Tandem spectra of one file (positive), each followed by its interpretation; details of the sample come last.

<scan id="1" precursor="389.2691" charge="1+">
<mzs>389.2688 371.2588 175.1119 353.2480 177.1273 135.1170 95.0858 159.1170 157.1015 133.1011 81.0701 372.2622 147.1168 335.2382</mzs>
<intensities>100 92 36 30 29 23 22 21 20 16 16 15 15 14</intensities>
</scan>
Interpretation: Ion formula C24H37O4+; adduct and structure open. Likely class: Steroids and steroid derivatives. Estimated probability 1.00. Elutes at 292 s.
Peaks: m/z 81.0701 C6H9+ | m/z 95.0858 C7H11+ | m/z 133.1011 C10H13+ | m/z 135.1170 C10H15+ | m/z 147.1168 C11H15+ | m/z 157.1015 C12H13+ | m/z 159.1170 C12H15+ | m/z 175.1119 C12H15O+ | m/z 177.1273 C12H17O+ | m/z 335.2382 C24H31O+ loss of 3 H2O | m/z 353.2480 C24H33O2+ loss of 2 H2O | m/z 371.2588 C24H35O3+ loss of H2O | m/z 389.2688 precursor

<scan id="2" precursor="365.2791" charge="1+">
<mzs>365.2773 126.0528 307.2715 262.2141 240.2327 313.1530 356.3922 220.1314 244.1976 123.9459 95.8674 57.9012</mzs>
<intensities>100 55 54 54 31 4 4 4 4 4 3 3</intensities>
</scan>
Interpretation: [M+Na]+ of C19H38N2O3: Lauramidopropyl betaine, CCCCCCCCCCCC(=O)NCCC[N+](C)(C)CC(=O)[O-], or an isomer much like it. Estimated probability 0.93. Elutes at 294 s.
Peaks: m/z 126.0528 C4H9NNaO2+ | m/z 220.1314 C11H19NNaO2+ loss of C8H19NO | m/z 240.2327 C15H30NO+ loss of C4H8NNaO2 | m/z 262.2141 C15H29NNaO+ loss of C4H9NO2 | m/z 307.2715 C17H36N2NaO+ loss of C2H2O2 | m/z 365.2773 precursor
Chance of each structure for C19H38N2O3 [M+Na]+: Lauramidopropyl betaine, CCCCCCCCCCCC(=O)NCCC[N+](C)(C)CC(=O)[O-], p=0.93 | other, p=0.07

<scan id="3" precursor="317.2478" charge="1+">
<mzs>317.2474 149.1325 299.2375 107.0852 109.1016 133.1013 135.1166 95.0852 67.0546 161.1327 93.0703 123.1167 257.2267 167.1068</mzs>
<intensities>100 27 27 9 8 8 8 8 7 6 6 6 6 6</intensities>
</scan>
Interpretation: Ion formula C21H33O2+; adduct and structure open. Estimated probability 1.00. Elutes at 295 s.
Peaks: m/z 67.0546 C5H7+ | m/z 93.0703 C7H9+ | m/z 95.0852 C7H11+ | m/z 107.0852 C8H11+ | m/z 109.1016 C8H13+ | m/z 123.1167 C9H15+ loss of C12H18O2 | m/z 133.1013 C10H13+ loss of C11H20O2 | m/z 135.1166 C10H15+ loss of C11H18O2 | m/z 149.1325 C11H17+ loss of C10H16O2 | m/z 161.1327 C12H17+ loss of C9H16O2 | m/z 167.1068 C10H15O2+ loss of C11H18 | m/z 257.2267 C19H29+ loss of C2H4O2 | m/z 299.2375 C21H31O+ loss of H2O | m/z 317.2474 precursor
Chance of each structure for C21H32O2 [M+H]+: CC(=O)C1=CCC2C3CCC4CC(O)CCC4(C)C3CCC12C, p=0.23 | CC(=O)C1CC(=O)C2C3CCC4CCCCC4(C)C3CCC12C, p=0.03 | other, p=0.74

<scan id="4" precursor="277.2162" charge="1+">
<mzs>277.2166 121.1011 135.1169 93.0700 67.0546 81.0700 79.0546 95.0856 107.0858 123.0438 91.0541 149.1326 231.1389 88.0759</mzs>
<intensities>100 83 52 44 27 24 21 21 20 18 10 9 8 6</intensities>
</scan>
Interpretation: Ion formula C18H29O2+; adduct and structure open. Estimated probability 1.00. Elutes at 302 s.
Peaks: m/z 67.0546 C5H7+ | m/z 79.0546 C6H7+ loss of C12H22O2 | m/z 81.0700 C6H9+ loss of C12H20O2 | m/z 91.0541 C7H7+ loss of C11H22O2 | m/z 93.0700 C7H9+ loss of C11H20O2 | m/z 95.0856 C7H11+ loss of C11H18O2 | m/z 107.0858 C8H11+ loss of C10H18O2 | m/z 121.1011 C9H13+ loss of C9H16O2 | m/z 123.0438 C7H7O2+ loss of C11H22 | m/z 135.1169 C10H15+ loss of C8H14O2 | m/z 149.1326 C11H17+ loss of C7H12O2 | m/z 277.2166 precursor

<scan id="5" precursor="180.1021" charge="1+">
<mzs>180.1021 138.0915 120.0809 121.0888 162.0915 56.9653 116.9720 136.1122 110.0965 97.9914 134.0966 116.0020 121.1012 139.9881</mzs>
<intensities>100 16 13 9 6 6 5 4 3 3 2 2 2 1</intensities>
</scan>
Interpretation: Ion formula probably C10H14NO2+. Estimated probability 0.89. Elutes at 305 s.
Peaks: m/z 110.0965 C7H12N+ loss of C3H2O2 | m/z 120.0809 C8H10N+ loss of C2H4O2 | m/z 121.0888 C8H11N+• | m/z 121.1012 C9H13+ loss of CHNO2 | m/z 134.0966 C9H12N+ loss of CH2O2 | m/z 136.1122 C9H14N+ loss of CO2 | m/z 138.0915 C8H12NO+ loss of C2H2O | m/z 162.0915 C10H12NO+ loss of H2O | m/z 180.1021 precursor

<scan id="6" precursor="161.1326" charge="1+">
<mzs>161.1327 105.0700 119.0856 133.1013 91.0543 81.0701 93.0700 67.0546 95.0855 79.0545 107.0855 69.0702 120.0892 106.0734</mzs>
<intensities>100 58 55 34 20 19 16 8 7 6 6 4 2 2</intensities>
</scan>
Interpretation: Ion formula C12H17+; adduct and structure open. Estimated probability 0.99. Elutes at 305 s.
Peaks: m/z 67.0546 C5H7+ loss of C7H10 | m/z 69.0702 C5H9+ loss of C7H8 | m/z 79.0545 C6H7+ loss of C6H10 | m/z 81.0701 C6H9+ loss of C6H8 | m/z 91.0543 C7H7+ loss of C5H10 | m/z 93.0700 C7H9+ loss of C5H8 | m/z 95.0855 C7H11+ loss of C5H6 | m/z 105.0700 C8H9+ loss of C4H8 | m/z 107.0855 C8H11+ loss of C4H6 | m/z 119.0856 C9H11+ loss of C3H6 | m/z 133.1013 C10H13+ loss of C2H4 | m/z 161.1327 precursor

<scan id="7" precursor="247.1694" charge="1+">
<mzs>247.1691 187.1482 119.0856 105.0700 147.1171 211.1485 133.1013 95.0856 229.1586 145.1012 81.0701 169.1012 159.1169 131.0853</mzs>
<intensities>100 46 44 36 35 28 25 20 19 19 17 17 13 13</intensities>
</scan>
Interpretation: Ion formula C16H23O2+; adduct and structure open. Estimated probability 1.00. Elutes at 306 s.
Peaks: m/z 81.0701 C6H9+ loss of C10H14O2 | m/z 95.0856 C7H11+ loss of C9H12O2 | m/z 105.0700 C8H9+ loss of C8H14O2 | m/z 119.0856 C9H11+ loss of C7H12O2 | m/z 131.0853 C10H11+ loss of C6H12O2 | m/z 133.1013 C10H13+ loss of C6H10O2 | m/z 145.1012 C11H13+ loss of C5H10O2 | m/z 147.1171 C11H15+ loss of C5H8O2 | m/z 159.1169 C12H15+ loss of C4H8O2 | m/z 169.1012 C13H13+ loss of C3H10O2 | m/z 187.1482 C14H19+ loss of C2H4O2 | m/z 211.1485 C16H19+ loss of 2 H2O | m/z 229.1586 C16H21O+ loss of H2O | m/z 247.1691 precursor

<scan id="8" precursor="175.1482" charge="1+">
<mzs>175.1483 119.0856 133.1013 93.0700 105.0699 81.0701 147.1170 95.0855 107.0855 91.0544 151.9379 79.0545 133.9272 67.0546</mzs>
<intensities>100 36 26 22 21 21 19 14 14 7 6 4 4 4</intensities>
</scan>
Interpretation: Ion formula C13H19+; adduct and structure open. Estimated probability 1.00. Elutes at 306 s.
Peaks: m/z 67.0546 C5H7+ loss of C8H12 | m/z 79.0545 C6H7+ loss of C7H12 | m/z 81.0701 C6H9+ loss of C7H10 | m/z 91.0544 C7H7+ loss of C6H12 | m/z 93.0700 C7H9+ loss of C6H10 | m/z 95.0855 C7H11+ loss of C6H8 | m/z 105.0699 C8H9+ loss of C5H10 | m/z 107.0855 C8H11+ loss of C5H8 | m/z 119.0856 C9H11+ loss of C4H8 | m/z 133.1013 C10H13+ loss of C3H6 | m/z 147.1170 C11H15+ loss of C2H4 | m/z 175.1483 precursor

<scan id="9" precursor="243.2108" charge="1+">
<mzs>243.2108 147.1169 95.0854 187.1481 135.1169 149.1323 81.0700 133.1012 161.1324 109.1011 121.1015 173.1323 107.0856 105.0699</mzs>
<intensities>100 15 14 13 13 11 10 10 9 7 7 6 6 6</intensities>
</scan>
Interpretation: Ion formula C18H27+; adduct and structure open. Estimated probability 1.00. Elutes at 307 s.
Peaks: m/z 81.0700 C6H9+ loss of C12H18 | m/z 95.0854 C7H11+ loss of C11H16 | m/z 105.0699 C8H9+ loss of C10H18 | m/z 107.0856 C8H11+ loss of C10H16 | m/z 109.1011 C8H13+ loss of C10H14 | m/z 121.1015 C9H13+ loss of C9H14 | m/z 133.1012 C10H13+ loss of C8H14 | m/z 135.1169 C10H15+ loss of C8H12 | m/z 147.1169 C11H15+ loss of C7H12 | m/z 149.1323 C11H17+ loss of C7H10 | m/z 161.1324 C12H17+ loss of C6H10 | m/z 173.1323 C13H17+ loss of C5H10 | m/z 187.1481 C14H19+ loss of C4H8 | m/z 243.2108 precursor

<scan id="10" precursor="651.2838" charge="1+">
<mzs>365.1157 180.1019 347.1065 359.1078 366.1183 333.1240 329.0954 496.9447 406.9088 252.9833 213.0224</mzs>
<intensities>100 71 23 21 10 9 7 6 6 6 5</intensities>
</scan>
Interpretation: Unknown. Elutes at 309 s.

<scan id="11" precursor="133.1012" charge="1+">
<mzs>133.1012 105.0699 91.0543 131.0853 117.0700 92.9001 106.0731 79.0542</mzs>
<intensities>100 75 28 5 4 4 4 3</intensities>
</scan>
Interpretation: Ion formula C10H13+; adduct and structure open. Estimated probability 1.00. Elutes at 310 s.
Peaks: m/z 79.0542 C6H7+ loss of C4H6 | m/z 91.0543 C7H7+ loss of C3H6 | m/z 105.0699 C8H9+ loss of C2H4 | m/z 117.0700 C9H9+ loss of CH4 | m/z 133.1012 precursor

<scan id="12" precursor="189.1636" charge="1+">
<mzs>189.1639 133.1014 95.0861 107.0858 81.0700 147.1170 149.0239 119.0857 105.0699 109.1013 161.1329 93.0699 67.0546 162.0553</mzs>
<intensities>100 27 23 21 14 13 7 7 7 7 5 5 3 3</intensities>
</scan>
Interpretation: Ion formula C14H21+; adduct and structure open. Estimated probability 1.00. Elutes at 311 s.
Peaks: m/z 67.0546 C5H7+ loss of C9H14 | m/z 81.0700 C6H9+ loss of C8H12 | m/z 93.0699 C7H9+ loss of C7H12 | m/z 95.0861 C7H11+ loss of C7H10 | m/z 105.0699 C8H9+ loss of C6H12 | m/z 107.0858 C8H11+ loss of C6H10 | m/z 109.1013 C8H13+ loss of C6H8 | m/z 119.0857 C9H11+ loss of C5H10 | m/z 133.1014 C10H13+ loss of C4H8 | m/z 147.1170 C11H15+ loss of C3H6 | m/z 161.1329 C12H17+ loss of C2H4 | m/z 189.1639 precursor

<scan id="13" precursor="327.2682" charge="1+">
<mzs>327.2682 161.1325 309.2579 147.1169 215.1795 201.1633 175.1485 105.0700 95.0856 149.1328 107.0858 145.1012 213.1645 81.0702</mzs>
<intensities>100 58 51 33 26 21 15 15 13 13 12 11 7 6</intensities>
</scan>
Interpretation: Ion formula C23H35O+; adduct and structure open. Estimated probability 1.00. Elutes at 312 s.
Peaks: m/z 81.0702 C6H9+ | m/z 95.0856 C7H11+ | m/z 105.0700 C8H9+ | m/z 107.0858 C8H11+ | m/z 145.1012 C11H13+ loss of C12H22O | m/z 147.1169 C11H15+ loss of C12H20O | m/z 149.1328 C11H17+ loss of C12H18O | m/z 161.1325 C12H17+ loss of C11H18O | m/z 175.1485 C13H19+ loss of C10H16O | m/z 201.1633 C15H21+ loss of C8H14O | m/z 213.1645 C16H21+ loss of C7H14O | m/z 215.1795 C16H23+ loss of C7H12O | m/z 309.2579 C23H33+ loss of H2O | m/z 327.2682 precursor
Chance of each structure for C23H34O [M+H]+: C=C1C=CCC23CCC4C(CCC5CC(O)CCC54C)C2CCC13, p=0.07 | C#CC(C)C1CCC2C3CC=C4CC(O)CCC4(C)C3CCC12C, p=0.06 | CC1CC(O)CC2CCC3=C4CCC5CCCCC5C4=CCC3C12, p=0.03 | other, p=0.84

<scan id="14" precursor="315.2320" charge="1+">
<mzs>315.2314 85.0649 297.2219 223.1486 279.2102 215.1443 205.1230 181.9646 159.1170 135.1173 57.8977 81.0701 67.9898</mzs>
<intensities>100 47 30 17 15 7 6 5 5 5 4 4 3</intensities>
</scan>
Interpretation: Ion formula C21H31O2+; adduct and structure open. Likely class: Steroids and steroid derivatives. Estimated probability 1.00. Elutes at 315 s.
Peaks: m/z 81.0701 C6H9+ | m/z 85.0649 C5H9O+ | m/z 135.1173 C10H15+ loss of C11H16O2 | m/z 159.1170 C12H15+ loss of C9H16O2 | m/z 205.1230 C13H17O2+ loss of C8H14 | m/z 279.2102 C21H27+ loss of 2 H2O | m/z 297.2219 C21H29O+ loss of H2O | m/z 315.2314 precursor
Chance of each structure: Alfaxalone, CC(=O)C1CCC2C3CCC4CC(O)CCC4(C)C3C(=O)CC12C as [M+H-H2O]+, p=0.30 | 7-Dehydropregnenolone, CC(=O)C1CCC2C3=CC=C4CC(O)CCC4(C)C3CCC12C as [M+H]+, p=0.25 | other, p=0.45

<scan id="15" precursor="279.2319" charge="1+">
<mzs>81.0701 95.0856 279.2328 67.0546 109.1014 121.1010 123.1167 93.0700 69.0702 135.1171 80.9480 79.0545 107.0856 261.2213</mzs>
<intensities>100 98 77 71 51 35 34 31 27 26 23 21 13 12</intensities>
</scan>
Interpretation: Ion formula C18H31O2+; adduct and structure open. Estimated probability 1.00. Elutes at 317 s.
Peaks: m/z 67.0546 C5H7+ | m/z 69.0702 C5H9+ | m/z 79.0545 C6H7+ | m/z 81.0701 C6H9+ loss of C12H22O2 | m/z 93.0700 C7H9+ loss of C11H22O2 | m/z 95.0856 C7H11+ loss of C11H20O2 | m/z 107.0856 C8H11+ loss of C10H20O2 | m/z 109.1014 C8H13+ loss of C10H18O2 | m/z 121.1010 C9H13+ loss of C9H18O2 | m/z 123.1167 C9H15+ loss of C9H16O2 | m/z 135.1171 C10H15+ loss of C8H16O2 | m/z 261.2213 C18H29O+ loss of H2O | m/z 279.2328 precursor

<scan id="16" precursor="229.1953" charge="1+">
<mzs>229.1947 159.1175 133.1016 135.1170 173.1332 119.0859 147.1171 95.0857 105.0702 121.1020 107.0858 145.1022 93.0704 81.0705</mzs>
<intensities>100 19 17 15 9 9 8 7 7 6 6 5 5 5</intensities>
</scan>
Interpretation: Ion formula C17H25+; adduct and structure open. Estimated probability 0.99. Elutes at 320 s.
Peaks: m/z 81.0705 C6H9+ loss of C11H16 | m/z 93.0704 C7H9+ loss of C10H16 | m/z 95.0857 C7H11+ loss of C10H14 | m/z 105.0702 C8H9+ loss of C9H16 | m/z 107.0858 C8H11+ loss of C9H14 | m/z 119.0859 C9H11+ loss of C8H14 | m/z 121.1020 C9H13+ loss of C8H12 | m/z 133.1016 C10H13+ loss of C7H12 | m/z 135.1170 C10H15+ loss of C7H10 | m/z 145.1022 C11H13+ loss of C6H12 | m/z 147.1171 C11H15+ loss of C6H10 | m/z 159.1175 C12H15+ loss of C5H10 | m/z 173.1332 C13H17+ loss of C4H8 | m/z 229.1947 precursor

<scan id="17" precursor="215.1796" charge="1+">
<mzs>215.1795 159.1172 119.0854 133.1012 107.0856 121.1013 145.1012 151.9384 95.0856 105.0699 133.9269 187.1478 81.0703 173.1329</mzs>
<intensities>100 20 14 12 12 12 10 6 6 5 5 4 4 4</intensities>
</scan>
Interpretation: Ion formula C16H23+; adduct and structure open. Estimated probability 1.00. Elutes at 321 s.
Peaks: m/z 81.0703 C6H9+ loss of C10H14 | m/z 95.0856 C7H11+ loss of C9H12 | m/z 105.0699 C8H9+ loss of C8H14 | m/z 107.0856 C8H11+ loss of C8H12 | m/z 119.0854 C9H11+ loss of C7H12 | m/z 121.1013 C9H13+ loss of C7H10 | m/z 133.1012 C10H13+ loss of C6H10 | m/z 145.1012 C11H13+ loss of C5H10 | m/z 159.1172 C12H15+ loss of C4H8 | m/z 173.1329 C13H17+ loss of C3H6 | m/z 187.1478 C14H19+ loss of C2H4 | m/z 215.1795 precursor

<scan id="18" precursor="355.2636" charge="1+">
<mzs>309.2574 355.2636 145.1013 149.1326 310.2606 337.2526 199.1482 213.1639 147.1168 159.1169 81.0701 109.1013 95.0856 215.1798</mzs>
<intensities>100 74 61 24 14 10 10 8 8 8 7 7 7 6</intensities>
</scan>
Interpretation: Ion formula C24H35O2+; adduct and structure open. Estimated probability 1.00. Elutes at 325 s.
Peaks: m/z 81.0701 C6H9+ | m/z 95.0856 C7H11+ | m/z 109.1013 C8H13+ | m/z 145.1013 C11H13+ | m/z 147.1168 C11H15+ | m/z 149.1326 C11H17+ | m/z 159.1169 C12H15+ loss of C12H20O2 | m/z 199.1482 C15H19+ loss of C9H16O2 | m/z 213.1639 C16H21+ loss of C8H14O2 | m/z 215.1798 C16H23+ loss of C8H12O2 | m/z 309.2574 C23H33+ loss of CH2O2 | m/z 337.2526 C24H33O+ loss of H2O | m/z 355.2636 precursor

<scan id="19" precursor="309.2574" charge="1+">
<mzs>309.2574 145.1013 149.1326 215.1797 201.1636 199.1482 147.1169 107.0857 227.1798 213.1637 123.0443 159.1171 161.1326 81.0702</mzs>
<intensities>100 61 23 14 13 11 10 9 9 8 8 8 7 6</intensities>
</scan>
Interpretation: Ion formula C23H33+; adduct and structure open. Possibly formed in the source. Estimated probability 0.93. Elutes at 325 s.
Peaks: m/z 81.0702 C6H9+ | m/z 107.0857 C8H11+ | m/z 145.1013 C11H13+ loss of C12H20 | m/z 147.1169 C11H15+ loss of C12H18 | m/z 149.1326 C11H17+ loss of C12H16 | m/z 159.1171 C12H15+ loss of C11H18 | m/z 161.1326 C12H17+ loss of C11H16 | m/z 199.1482 C15H19+ loss of C8H14 | m/z 201.1636 C15H21+ loss of C8H12 | m/z 213.1637 C16H21+ loss of C7H12 | m/z 215.1797 C16H23+ loss of C7H10 | m/z 227.1798 C17H23+ loss of C6H10 | m/z 309.2574 precursor

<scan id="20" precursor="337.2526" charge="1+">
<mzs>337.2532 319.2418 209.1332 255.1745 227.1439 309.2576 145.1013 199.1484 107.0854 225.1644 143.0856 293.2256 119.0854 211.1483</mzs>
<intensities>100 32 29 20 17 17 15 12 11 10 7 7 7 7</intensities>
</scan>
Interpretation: Ion formula C24H33O+; adduct and structure open. Estimated probability 0.90. Elutes at 326 s.
Peaks: m/z 107.0854 C8H11+ | m/z 119.0854 C9H11+ | m/z 143.0856 C11H11+ loss of C13H22O | m/z 145.1013 C11H13+ loss of C13H20O | m/z 199.1484 C15H19+ loss of C9H14O | m/z 209.1332 C16H17+ loss of C8H16O | m/z 211.1483 C16H19+ loss of C8H14O | m/z 225.1644 C17H21+ loss of C7H12O | m/z 227.1439 C16H19O+ loss of C8H14 | m/z 255.1745 C18H23O+ loss of C6H10 | m/z 293.2256 C22H29+ loss of C2H4O | m/z 309.2576 C23H33+ loss of CO | m/z 319.2418 C24H31+ loss of H2O | m/z 337.2532 precursor

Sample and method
Source: Rattus norvegicus
Acquired on: Q Exactive
Run details: extract: 50% MeOH; setting: site NY; material: cecum; method: C18 reverse phase, positive mode, Q Exactive
Study: CMI - SEED - Cecum Metabolomics
Keywords: rat, cecum, SEED, CMI
Repository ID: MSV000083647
